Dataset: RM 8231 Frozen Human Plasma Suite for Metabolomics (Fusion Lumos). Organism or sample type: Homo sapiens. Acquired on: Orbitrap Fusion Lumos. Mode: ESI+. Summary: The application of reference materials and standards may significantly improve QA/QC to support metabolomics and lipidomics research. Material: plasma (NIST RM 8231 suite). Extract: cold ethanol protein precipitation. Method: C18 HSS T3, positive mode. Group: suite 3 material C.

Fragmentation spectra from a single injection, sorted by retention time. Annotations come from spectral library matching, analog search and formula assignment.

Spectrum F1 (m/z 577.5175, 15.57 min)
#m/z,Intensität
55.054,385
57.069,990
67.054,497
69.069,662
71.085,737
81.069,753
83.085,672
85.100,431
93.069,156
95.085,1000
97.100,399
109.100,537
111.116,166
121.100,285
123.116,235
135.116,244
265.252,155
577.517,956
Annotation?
Best ion formula, uncertain: C37H69O4+.
Assigned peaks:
  m/z 577.517 precursor
  m/z 265.252 C18H33O+
  m/z 135.116 C10H15+
  m/z 123.116 C9H15+
  m/z 121.100 C9H13+
  m/z 111.116 C8H15+
  m/z 109.100 C8H13+
  m/z 97.100 C7H13+
  m/z 95.085 C7H11+
  m/z 93.069 C7H9+
  m/z 85.100 C6H13+
  m/z 83.085 C6H11+
  m/z 81.069 C6H9+
  m/z 71.085 C5H11+
  m/z 69.069 C5H9+
  m/z 67.054 C5H7+
  m/z 57.069 C4H9+
  m/z 55.054 C4H7+

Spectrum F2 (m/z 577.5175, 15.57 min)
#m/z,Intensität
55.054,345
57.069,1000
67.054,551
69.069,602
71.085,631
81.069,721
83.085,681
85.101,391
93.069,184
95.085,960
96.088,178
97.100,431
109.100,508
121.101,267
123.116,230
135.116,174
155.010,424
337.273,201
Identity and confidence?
Best ion formula, uncertain: C37H69O4+.
Assigned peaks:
  m/z 135.116 C10H15+
  m/z 123.116 C9H15+
  m/z 121.101 C9H13+
  m/z 109.100 C8H13+
  m/z 97.100 C7H13+
  m/z 95.085 C7H11+
  m/z 93.069 C7H9+
  m/z 85.101 C6H13+
  m/z 83.085 C6H11+
  m/z 81.069 C6H9+
  m/z 71.085 C5H11+
  m/z 69.069 C5H9+
  m/z 67.054 C5H7+
  m/z 57.069 C4H9+
  m/z 55.054 C4H7+

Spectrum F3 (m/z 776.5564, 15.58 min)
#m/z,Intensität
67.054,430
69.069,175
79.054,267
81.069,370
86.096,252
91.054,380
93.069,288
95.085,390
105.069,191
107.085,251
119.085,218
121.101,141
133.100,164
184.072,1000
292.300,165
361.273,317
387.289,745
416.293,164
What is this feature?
Ion formula C45H79NO7P+; adduct and structure open. Confidence 0.92.
Assigned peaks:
  m/z 416.293 C29H38NO+
  m/z 387.289 C28H37N+•
  m/z 184.072 C5H15NO4P+
  m/z 133.100 C10H13+
  m/z 121.101 C9H13+
  m/z 119.085 C9H11+
  m/z 107.085 C8H11+
  m/z 105.069 C8H9+
  m/z 95.085 C7H11+
  m/z 93.069 C7H9+
  m/z 91.054 C7H7+
  m/z 86.096 C5H12N+
  m/z 81.069 C6H9+
  m/z 79.054 C6H7+
  m/z 69.069 C5H9+
  m/z 67.054 C5H7+

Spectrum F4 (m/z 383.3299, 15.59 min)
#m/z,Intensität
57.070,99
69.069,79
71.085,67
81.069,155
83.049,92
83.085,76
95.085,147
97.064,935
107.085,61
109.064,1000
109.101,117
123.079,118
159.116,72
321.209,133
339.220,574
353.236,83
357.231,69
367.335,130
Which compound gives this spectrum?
Ion formula C27H43O+; adduct and structure open. Confidence 1.00.
Structure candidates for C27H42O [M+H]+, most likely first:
  CC(C)=CCCC(C)C1CCC2C3CC=C4CC(=O)CCC4(C)C3CCC12C, p=0.30
  CCC(C)C=CC(C)C1CCC2C3CCC4=CC(=O)CCC4(C)C3CCC12C, p=0.06
  something else, p=0.64
Assigned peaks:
  m/z 159.116 C12H15+
  m/z 123.079 C8H11O+
  m/z 109.101 C8H13+
  m/z 109.064 C7H9O+
  m/z 107.085 C8H11+
  m/z 97.064 C6H9O+
  m/z 95.085 C7H11+
  m/z 83.085 C6H11+
  m/z 83.049 C5H7O+
  m/z 81.069 C6H9+
  m/z 71.085 C5H11+
  m/z 69.069 C5H9+
  m/z 57.070 C4H9+

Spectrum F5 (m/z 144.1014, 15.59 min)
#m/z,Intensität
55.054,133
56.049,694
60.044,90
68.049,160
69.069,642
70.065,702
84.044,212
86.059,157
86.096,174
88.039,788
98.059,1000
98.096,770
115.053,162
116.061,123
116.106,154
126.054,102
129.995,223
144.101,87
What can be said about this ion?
Ion formula C7H14NO2+; adduct and structure open. Confidence 0.99.
Assigned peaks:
  m/z 144.101 precursor
  m/z 116.106 C6H14NO+ loss of CO
  m/z 98.096 C6H12N+ loss of CH2O2
  m/z 98.059 C5H8NO+ loss of C2H6O
  m/z 88.039 C3H6NO2+ loss of C4H8
  m/z 86.096 C5H12N+ loss of C2H2O2
  m/z 86.059 C4H8NO+ loss of C3H6O
  m/z 84.044 C4H6NO+ loss of C3H8O
  m/z 70.065 C4H8N+ loss of C3H6O2
  m/z 69.069 C5H9+ loss of C2H5NO2
  m/z 68.049 C4H6N+ loss of C3H8O2
  m/z 60.044 C2H6NO+ loss of C5H8O
  m/z 56.049 C3H6N+ loss of C4H8O2
  m/z 55.054 C4H7+ loss of C3H7NO2

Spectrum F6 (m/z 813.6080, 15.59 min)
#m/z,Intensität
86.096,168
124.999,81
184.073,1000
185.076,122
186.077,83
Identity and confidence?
Not annotated.

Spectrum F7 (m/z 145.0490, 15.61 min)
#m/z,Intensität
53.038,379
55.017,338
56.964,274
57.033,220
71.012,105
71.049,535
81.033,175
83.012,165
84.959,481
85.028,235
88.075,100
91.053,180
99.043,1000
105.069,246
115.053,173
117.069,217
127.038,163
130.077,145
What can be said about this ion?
Ion formula C6H9O4+; adduct and structure open. Confidence 1.00.
Assigned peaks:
  m/z 127.038 C6H7O3+ loss of H2O
  m/z 99.043 C5H7O2+ loss of CH2O2
  m/z 85.028 C4H5O2+ loss of C2H4O2
  m/z 83.012 C4H3O2+ loss of C2H6O2
  m/z 81.033 C5H5O+ loss of CH2O2 + H2O
  m/z 71.049 C4H7O+ loss of C2H2O3
  m/z 71.012 C3H3O2+ loss of C3H6O2
  m/z 57.033 C3H5O+ loss of C3H4O3
  m/z 55.017 C3H3O+ loss of C3H6O3
  m/z 53.038 C4H5+ loss of C2H4O4

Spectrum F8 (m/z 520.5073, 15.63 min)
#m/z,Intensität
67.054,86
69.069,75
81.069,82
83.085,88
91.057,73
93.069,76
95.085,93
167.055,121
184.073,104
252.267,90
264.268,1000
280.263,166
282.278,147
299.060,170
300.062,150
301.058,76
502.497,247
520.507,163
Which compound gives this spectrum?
Cer 18:1;O2/16:0, C34H67NO3, [M+H-H2O]+; ceramide by its class-specific fragments.
Assigned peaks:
  m/z 520.507 precursor
  m/z 282.278 C18H36NO+
  m/z 264.268 C18H34N+
  m/z 252.267 C17H34N+
  m/z 95.085 C7H11+
  m/z 93.069 C7H9+
  m/z 83.085 C6H11+
  m/z 81.069 C6H9+
  m/z 69.069 C5H9+
  m/z 67.054 C5H7+

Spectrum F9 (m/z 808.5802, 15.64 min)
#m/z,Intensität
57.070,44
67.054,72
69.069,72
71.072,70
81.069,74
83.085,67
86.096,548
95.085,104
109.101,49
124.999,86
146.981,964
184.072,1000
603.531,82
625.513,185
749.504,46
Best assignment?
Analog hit: PC 34:1 | [M+Na]+ | delta +26.0157 | +C2H2. That gives C44H84NO8P ([M+Na]+). The scaffold is a hypothesis.
Assigned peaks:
  m/z 749.504 C41H75NaO8P+ loss of C3H9N
  m/z 603.531 C39H71O4+
  m/z 146.981 C2H5NaO4P+
  m/z 109.101 C8H13+
  m/z 95.085 C7H11+
  m/z 86.096 C5H12N+
  m/z 83.085 C6H11+
  m/z 81.069 C6H9+

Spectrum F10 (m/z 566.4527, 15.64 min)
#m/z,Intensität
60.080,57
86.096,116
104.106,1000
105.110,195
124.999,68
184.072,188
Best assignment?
Ion formula C30H65NO6P+; adduct and structure open. Confidence 1.00.
Assigned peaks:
  m/z 184.072 C5H15NO4P+
  m/z 124.999 C2H6O4P+
  m/z 104.106 C5H14NO+
  m/z 86.096 C5H12N+
  m/z 60.080 C3H10N+

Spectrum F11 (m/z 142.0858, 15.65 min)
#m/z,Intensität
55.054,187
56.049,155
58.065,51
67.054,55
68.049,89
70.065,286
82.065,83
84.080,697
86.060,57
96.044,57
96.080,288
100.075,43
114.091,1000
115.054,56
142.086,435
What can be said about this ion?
C7H12NO2+; most likely C7H11NO2 as [M+H]+. No structure assigned. Confidence 0.85.
Structure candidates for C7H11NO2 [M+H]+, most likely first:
  3,5,6,7,8,8a-hexahydro-[1,3]oxazolo[3,4-a]pyridin-1-one, O=C1OCN2CCCCC12, p=0.19
  4-prop-2-enylmorpholin-3-one, C=CCN1CCOCC1=O, p=0.12
  6,7,8,8a-tetrahydro-1H-pyrrolo[2,1-c][1,4]oxazin-4-one, O=C1COCC2CCCN12, p=0.09
  something else, p=0.60
Assigned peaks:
  m/z 142.086 precursor
  m/z 114.091 C6H12NO+ loss of CO
  m/z 100.075 C5H10NO+ loss of C2H2O
  m/z 96.080 C6H10N+ loss of CH2O2
  m/z 96.044 C5H6NO+ loss of C2H6O
  m/z 86.060 C4H8NO+ loss of C3H4O
  m/z 84.080 C5H10N+ loss of C2H2O2
  m/z 82.065 C5H8N+ loss of C2H4O2
  m/z 70.065 C4H8N+ loss of C3H4O2
  m/z 68.049 C4H6N+ loss of C3H6O2
  m/z 67.054 C5H7+ loss of C2H5NO2
  m/z 58.065 C3H8N+ loss of C4H4O2
  m/z 56.049 C3H6N+ loss of C4H6O2
  m/z 55.054 C4H7+ loss of C3H5NO2

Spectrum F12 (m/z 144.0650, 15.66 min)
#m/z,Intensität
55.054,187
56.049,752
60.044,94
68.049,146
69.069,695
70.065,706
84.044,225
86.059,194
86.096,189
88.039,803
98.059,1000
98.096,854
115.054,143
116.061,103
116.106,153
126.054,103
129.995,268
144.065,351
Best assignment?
Ion formula C6H10NO3+; adduct and structure open. Confidence 0.98.
Assigned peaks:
  m/z 144.065 precursor
  m/z 126.054 C6H8NO2+ loss of H2O
  m/z 98.059 C5H8NO+ loss of CH2O2
  m/z 88.039 C3H6NO2+ loss of C3H4O
  m/z 86.059 C4H8NO+ loss of C2H2O2
  m/z 84.044 C4H6NO+ loss of C2H4O2
  m/z 70.065 C4H8N+ loss of C2H2O3
  m/z 69.069 C5H9+ loss of CHNO3
  m/z 68.049 C4H6N+ loss of C2H4O3
  m/z 60.044 C2H6NO+ loss of C4H4O2
  m/z 56.049 C3H6N+ loss of C3H4O3
  m/z 55.054 C4H7+ loss of C2H3NO3

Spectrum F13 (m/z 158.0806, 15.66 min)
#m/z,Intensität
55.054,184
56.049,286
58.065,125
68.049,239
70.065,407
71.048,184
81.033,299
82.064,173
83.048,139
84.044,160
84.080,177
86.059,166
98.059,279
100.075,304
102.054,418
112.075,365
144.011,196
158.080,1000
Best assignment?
C7H12NO3+; most likely C7H11NO3 as [M+H]+. No structure assigned. Confidence 0.70.
Assigned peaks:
  m/z 158.080 precursor
  m/z 112.075 C6H10NO+ loss of CH2O2
  m/z 102.054 C4H8NO2+ loss of C3H4O
  m/z 100.075 C5H10NO+ loss of C2H2O2
  m/z 98.059 C5H8NO+ loss of C2H4O2
  m/z 86.059 C4H8NO+ loss of C3H4O2
  m/z 84.080 C5H10N+ loss of C2H2O3
  m/z 84.044 C4H6NO+ loss of C3H6O2
  m/z 83.048 C5H7O+ loss of C2H5NO2
  m/z 82.064 C5H8N+ loss of C2H4O3
  m/z 81.033 C5H5O+ loss of C2H7NO2
  m/z 71.048 C4H7O+ loss of C3H5NO2
  m/z 70.065 C4H8N+ loss of C3H4O3
  m/z 68.049 C4H6N+ loss of C3H6O3
  m/z 58.065 C3H8N+ loss of C4H4O3
  m/z 56.049 C3H6N+ loss of C4H6O3
  m/z 55.054 C4H7+ loss of C3H5NO3

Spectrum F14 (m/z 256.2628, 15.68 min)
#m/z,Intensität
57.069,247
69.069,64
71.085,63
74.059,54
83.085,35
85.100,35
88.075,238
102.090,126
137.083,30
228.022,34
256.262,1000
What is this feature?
[M+H]+, C16H33NO, C(CCCCCCCCCCCC)CCC(N)=O, Palmitamide [level 2] Chain isomers are possible.
Assigned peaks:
  m/z 256.262 precursor
  m/z 102.090 C5H12NO+ loss of C11H22
  m/z 88.075 C4H10NO+ loss of C12H24
  m/z 85.100 C6H13+ loss of C10H21NO
  m/z 83.085 C6H11+ loss of C10H23NO
  m/z 74.059 C3H8NO+ loss of C13H26
  m/z 71.085 C5H11+ loss of C11H23NO
  m/z 69.069 C5H9+ loss of C11H25NO
  m/z 57.069 C4H9+ loss of C12H25NO

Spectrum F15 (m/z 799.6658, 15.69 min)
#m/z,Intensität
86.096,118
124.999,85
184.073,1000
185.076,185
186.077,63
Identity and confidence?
Fragments are those of a sphingomyelin. Mass fits SM 41:2;O2, C46H91N2O6P, as [M+H]+.
Assigned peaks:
  m/z 184.073 C5H15NO4P+
  m/z 124.999 C2H6O4P+
  m/z 86.096 C5H12N+

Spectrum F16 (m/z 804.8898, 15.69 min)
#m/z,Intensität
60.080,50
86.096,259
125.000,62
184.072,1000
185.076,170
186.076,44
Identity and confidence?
No confident match or formula.

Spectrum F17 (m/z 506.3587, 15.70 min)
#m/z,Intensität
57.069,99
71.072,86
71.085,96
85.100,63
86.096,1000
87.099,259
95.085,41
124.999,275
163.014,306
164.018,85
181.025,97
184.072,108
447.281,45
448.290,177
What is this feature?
Ion formula C26H53NO6P+; adduct and structure open. Confidence 0.97.
Assigned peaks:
  m/z 184.072 C5H15NO4P+
  m/z 181.025 C5H10O5P+
  m/z 163.014 C5H8O4P+
  m/z 124.999 C2H6O4P+
  m/z 95.085 C7H11+
  m/z 86.096 C5H12N+
  m/z 85.100 C6H13+
  m/z 71.085 C5H11+
  m/z 57.069 C4H9+

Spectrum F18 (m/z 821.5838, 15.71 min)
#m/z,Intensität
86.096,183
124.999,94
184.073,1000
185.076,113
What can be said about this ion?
Not annotated.

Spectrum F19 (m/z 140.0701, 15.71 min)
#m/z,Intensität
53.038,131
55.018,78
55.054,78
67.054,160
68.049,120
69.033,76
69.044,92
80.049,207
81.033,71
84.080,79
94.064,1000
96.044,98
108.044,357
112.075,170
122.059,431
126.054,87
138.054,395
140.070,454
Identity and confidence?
Ion formula C7H10NO2+; adduct and structure open. Confidence 1.00.
Assigned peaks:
  m/z 140.070 precursor
  m/z 126.054 C6H8NO2+ loss of CH2
  m/z 122.059 C7H8NO+ loss of H2O
  m/z 112.075 C6H10NO+ loss of CO
  m/z 108.044 C6H6NO+ loss of CH4O
  m/z 96.044 C5H6NO+ loss of C2H4O
  m/z 94.064 C6H8N+ loss of CH2O2
  m/z 84.080 C5H10N+ loss of C2O2
  m/z 81.033 C5H5O+ loss of C2H5NO
  m/z 80.049 C5H6N+ loss of C2H4O2
  m/z 69.033 C4H5O+ loss of C3H5NO
  m/z 68.049 C4H6N+ loss of C3H4O2
  m/z 67.054 C5H7+ loss of C2H3NO2
  m/z 55.054 C4H7+ loss of C3H3NO2
  m/z 55.018 C3H3O+ loss of C4H7NO
  m/z 53.038 C4H5+ loss of C3H5NO2

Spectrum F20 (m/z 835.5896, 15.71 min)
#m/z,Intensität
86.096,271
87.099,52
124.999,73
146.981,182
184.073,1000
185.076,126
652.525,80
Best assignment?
No confident match or formula.
